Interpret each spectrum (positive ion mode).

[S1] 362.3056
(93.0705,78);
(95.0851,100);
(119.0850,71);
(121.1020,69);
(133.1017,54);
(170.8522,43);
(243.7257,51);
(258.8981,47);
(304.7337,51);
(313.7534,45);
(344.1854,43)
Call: Ion formula C23H40NO2+; adduct and structure open. Retention 33.3 min.
Assigned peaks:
  m/z 133.1017 C10H13+
  m/z 121.1020 C9H13+
  m/z 119.0850 C9H11+
  m/z 95.0851 C7H11+
  m/z 93.0705 C7H9+

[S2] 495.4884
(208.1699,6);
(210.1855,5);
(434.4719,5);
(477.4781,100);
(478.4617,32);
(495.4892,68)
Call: Ion C31H63N2O2+, likely [M+H]+ of C31H62N2O2; structure open. Retention 34.8 min.
Assigned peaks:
  m/z 495.4892 C31H63N2O2+ precursor
  m/z 478.4617 C31H60NO2+
  m/z 477.4781 C31H61N2O+
  m/z 434.4719 C30H60N+
  m/z 210.1855 C13H24NO+
  m/z 208.1699 C13H22NO+

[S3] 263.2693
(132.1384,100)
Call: Ion formula C14H35N2O2+; adduct and structure open. Retention 35.1 min.
Assigned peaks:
  m/z 132.1384 C7H18NO+

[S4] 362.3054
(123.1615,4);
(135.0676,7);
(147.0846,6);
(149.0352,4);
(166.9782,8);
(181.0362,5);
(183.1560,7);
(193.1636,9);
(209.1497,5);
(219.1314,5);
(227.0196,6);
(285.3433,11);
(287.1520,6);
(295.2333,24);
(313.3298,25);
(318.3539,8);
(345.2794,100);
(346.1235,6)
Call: Ion formula C23H40NO2+; adduct and structure open. Retention 35.2 min.
Assigned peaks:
  m/z 345.2794 C23H37O2+

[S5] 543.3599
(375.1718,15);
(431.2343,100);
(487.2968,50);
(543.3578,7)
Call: Ion C33H52O4P+, likely [M+H]+ of C33H51O4P; structure open. Retention 37.4 min.
Assigned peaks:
  m/z 543.3578 C33H52O4P+ precursor
  m/z 487.2968 C29H44O4P+
  m/z 431.2343 C25H36O4P+
  m/z 375.1718 C21H28O4P+
Candidates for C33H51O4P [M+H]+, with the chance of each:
  CCC(C)OP1(=O)Oc2c(cc(C(C)(C)C)cc2C(C)(C)C)Cc2cc(C(C)(C)C)cc(C(C)(C)C)c2O1, p=0.11
  other, p=0.89

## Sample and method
Sample origin: Homo sapiens
Acquired on: LTQ Orbitrap Velos
Study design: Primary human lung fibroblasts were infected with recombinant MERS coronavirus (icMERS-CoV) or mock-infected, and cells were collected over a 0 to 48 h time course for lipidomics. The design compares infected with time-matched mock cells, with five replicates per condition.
Sample metadata: treatment: icMERS-CoV infection; method: lipidomics LC-MS/MS, positive mode, HSS T3, LTQ Orbitrap Velos; material: primary lung fibroblasts; time: 36 h
Dataset: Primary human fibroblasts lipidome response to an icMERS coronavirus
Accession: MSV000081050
